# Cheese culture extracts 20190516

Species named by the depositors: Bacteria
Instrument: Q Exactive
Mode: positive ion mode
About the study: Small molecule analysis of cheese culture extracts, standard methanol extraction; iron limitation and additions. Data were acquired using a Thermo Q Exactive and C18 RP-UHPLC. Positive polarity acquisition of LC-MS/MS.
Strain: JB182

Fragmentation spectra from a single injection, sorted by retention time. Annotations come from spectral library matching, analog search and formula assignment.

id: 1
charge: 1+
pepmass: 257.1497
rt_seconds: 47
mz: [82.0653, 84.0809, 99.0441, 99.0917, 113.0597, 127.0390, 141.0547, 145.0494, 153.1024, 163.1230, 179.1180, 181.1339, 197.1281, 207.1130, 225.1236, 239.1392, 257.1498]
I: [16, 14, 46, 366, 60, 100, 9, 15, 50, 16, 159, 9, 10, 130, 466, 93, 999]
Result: Ion formula C12H21N2O4+; adduct and structure open. Confidence 0.99.
Peak assignments: 99.0441 C5H7O2+ | 99.0917 C5H11N2+ | 113.0597 C6H9O2+ | 127.0390 C6H7O3+ | 153.1024 C8H13N2O+ | 179.1180 C10H15N2O+ | 207.1130 C11H15N2O2+ | 225.1236 C11H17N2O3+ | 239.1392 C12H19N2O3+ | 257.1498 C12H21N2O4+ (precursor)

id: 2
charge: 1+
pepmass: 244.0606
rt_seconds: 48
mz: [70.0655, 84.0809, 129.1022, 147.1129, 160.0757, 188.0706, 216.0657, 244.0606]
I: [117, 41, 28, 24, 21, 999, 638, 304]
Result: Tentative composition C13H10NO4+. Confidence 0.76.
Peak assignments: 188.0706 C11H10NO2+ | 216.0657 C12H10NO3+ | 244.0606 C13H10NO4+ (precursor)

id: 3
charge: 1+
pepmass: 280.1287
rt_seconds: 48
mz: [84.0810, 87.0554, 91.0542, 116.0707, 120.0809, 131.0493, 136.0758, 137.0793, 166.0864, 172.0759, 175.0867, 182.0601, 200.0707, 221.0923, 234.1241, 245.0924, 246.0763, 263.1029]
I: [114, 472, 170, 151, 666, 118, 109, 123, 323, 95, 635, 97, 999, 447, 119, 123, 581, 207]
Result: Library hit: asparaginyl-phenylalanine; C13H17N3O4; [M+H]+; C(N)(=O)CC(N)C(=O)NC(Cc1ccccc1)C(=O)O. Regioisomers cannot be ruled out by MS2.
Peak assignments: 84.0810 C5H10N+ | 87.0554 C3H7N2O+ | 91.0542 C7H7+ benzyl/tropylium | 120.0809 C8H10N+ phenylalanine immonium | 131.0493 C9H7O+ | 166.0864 C9H12NO2+ | 172.0759 C11H10NO+ | 175.0867 C10H11N2O+ | 182.0601 C12H8NO+ | 200.0707 C12H10NO2+ | 221.0923 C11H13N2O3+ | 234.1241 C12H16N3O2+ | 245.0924 C13H13N2O3+ | 263.1029 C13H15N2O4+

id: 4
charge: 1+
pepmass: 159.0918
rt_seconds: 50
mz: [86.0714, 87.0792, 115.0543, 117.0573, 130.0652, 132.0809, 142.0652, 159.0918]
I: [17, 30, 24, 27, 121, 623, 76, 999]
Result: Likely formula C10H10N2 ([M+H]+, ion C10H11N2+). Confidence 0.81.
Candidates for C10H10N2 [M+H]+, with the chance of each: 0.13 1,2,3,4-tetrahydropyrrolo[2,3-b]indole, c1ccc2c3c([nH]c2c1)NCC3 | 0.87 not listed
Peak assignments: 130.0652 C9H8N+ | 132.0809 C9H10N+ | 142.0652 C10H8N+ | 159.0918 C10H11N2+ (precursor)

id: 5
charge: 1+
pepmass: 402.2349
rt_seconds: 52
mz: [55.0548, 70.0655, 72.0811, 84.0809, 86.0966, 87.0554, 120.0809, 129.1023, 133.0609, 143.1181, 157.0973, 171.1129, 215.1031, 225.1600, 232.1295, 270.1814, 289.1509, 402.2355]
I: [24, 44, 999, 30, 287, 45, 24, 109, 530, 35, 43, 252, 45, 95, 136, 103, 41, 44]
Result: Likely formula C17H31N5O6 ([M+H]+, ion C17H32N5O6+). Likely class: Polypeptides. Confidence 1.00.
Candidates for C17H31N5O6 [M+H]+, with the chance of each: 0.10 CCC(C)C(N)C(=O)NCC(=O)NC(C(=O)NC(CC(N)=O)C(=O)O)C(C)C (in silico) | 0.06 CC(C)CC(N)C(=O)NCC(=O)NC(C(=O)NC(CC(N)=O)C(=O)O)C(C)C (in silico) | 0.84 not listed
Peak assignments: 70.0655 C4H8N+ | 72.0811 C4H10N+ | 86.0966 C5H12N+ | 87.0554 C3H7N2O+ | 129.1023 C6H13N2O+ | 133.0609 C4H9N2O3+ | 157.0973 C7H13N2O2+ | 171.1129 C8H15N2O2+ | 215.1031 C9H15N2O4+ | 225.1600 C12H21N2O2+ | 232.1295 C9H18N3O4+ | 270.1814 C13H24N3O3+ | 289.1509 C11H21N4O5+ | 402.2355 C17H32N5O6+ (precursor)

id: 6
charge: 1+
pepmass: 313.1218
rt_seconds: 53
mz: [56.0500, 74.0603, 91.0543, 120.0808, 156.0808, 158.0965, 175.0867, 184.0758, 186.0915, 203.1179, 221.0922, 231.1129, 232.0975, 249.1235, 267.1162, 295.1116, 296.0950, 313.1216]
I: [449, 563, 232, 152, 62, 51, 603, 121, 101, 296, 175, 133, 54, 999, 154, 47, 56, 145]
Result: Likely formula C14H20N2O4S ([M+H]+, ion C14H21N2O4S+). Confidence 0.99.
Candidates for C14H20N2O4S [M+H]+, with the chance of each: 0.22 CS(=O)CCC(N)C(=O)NC(Cc1ccccc1)C(=O)O (in silico) | 0.78 not listed
Peak assignments: 56.0500 C3H6N+ | 74.0603 C3H8NO+ | 91.0543 C7H7+ | 120.0808 C8H10N+ | 156.0808 C11H10N+ | 158.0965 C11H12N+ | 175.0867 C10H11N2O+ | 184.0758 C12H10NO+ | 186.0915 C12H12NO+ | 203.1179 C12H15N2O+ | 221.0922 C11H13N2O3+ | 231.1129 C13H15N2O2+ | 232.0975 C13H14NO3+ | 249.1235 C13H17N2O3+ | 267.1162 C13H19N2O2S+ | 295.1116 C14H19N2O3S+ | 296.0950 C14H18NO4S+ | 313.1216 C14H21N2O4S+ (precursor)

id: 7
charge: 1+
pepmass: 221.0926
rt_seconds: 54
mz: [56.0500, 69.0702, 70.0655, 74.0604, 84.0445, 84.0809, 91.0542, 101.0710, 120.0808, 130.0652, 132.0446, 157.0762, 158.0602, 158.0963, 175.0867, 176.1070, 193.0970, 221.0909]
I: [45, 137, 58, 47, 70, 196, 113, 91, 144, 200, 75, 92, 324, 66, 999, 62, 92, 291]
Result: Ion formula C11H13N2O3+; adduct and structure open. Confidence 1.00.
Peak assignments: 56.0500 C3H6N+ | 69.0702 C5H9+ | 70.0655 C4H8N+ | 74.0604 C3H8NO+ | 84.0445 C4H6NO+ | 84.0809 C5H10N+ | 91.0542 C7H7+ | 101.0710 C4H9N2O+ | 120.0808 C8H10N+ | 130.0652 C9H8N+ | 132.0446 C8H6NO+ | 157.0762 C10H9N2+ | 158.0602 C10H8NO+ | 175.0867 C10H11N2O+ | 193.0970 C10H13N2O2+ | 221.0909 C11H13N2O3+ (precursor)

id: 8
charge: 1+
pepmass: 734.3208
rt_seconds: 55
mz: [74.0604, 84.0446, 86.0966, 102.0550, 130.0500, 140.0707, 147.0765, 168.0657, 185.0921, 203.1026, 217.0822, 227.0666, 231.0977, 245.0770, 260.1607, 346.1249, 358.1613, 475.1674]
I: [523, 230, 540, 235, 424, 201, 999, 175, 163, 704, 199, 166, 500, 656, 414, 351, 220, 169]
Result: Likely formula C29H47N7O15 ([M+H]+, ion C29H48N7O15+). Likely class: Carboxylic acids and derivatives. Confidence 0.98.
Peak assignments: 74.0604 C3H8NO+ | 84.0446 C4H6NO+ | 86.0966 C5H12N+ | 102.0550 C4H8NO2+ | 130.0500 C5H8NO3+ | 140.0707 C7H10NO2+ | 147.0765 C5H11N2O3+ | 168.0657 C8H10NO3+ | 185.0921 C8H13N2O3+ | 203.1026 C8H15N2O4+ | 217.0822 C8H13N2O5+ | 227.0666 C9H11N2O5+ | 231.0977 C9H15N2O5+ | 245.0770 C9H13N2O6+ | 260.1607 C11H22N3O4+ | 346.1249 C13H20N3O8+ | 358.1613 C15H24N3O7+
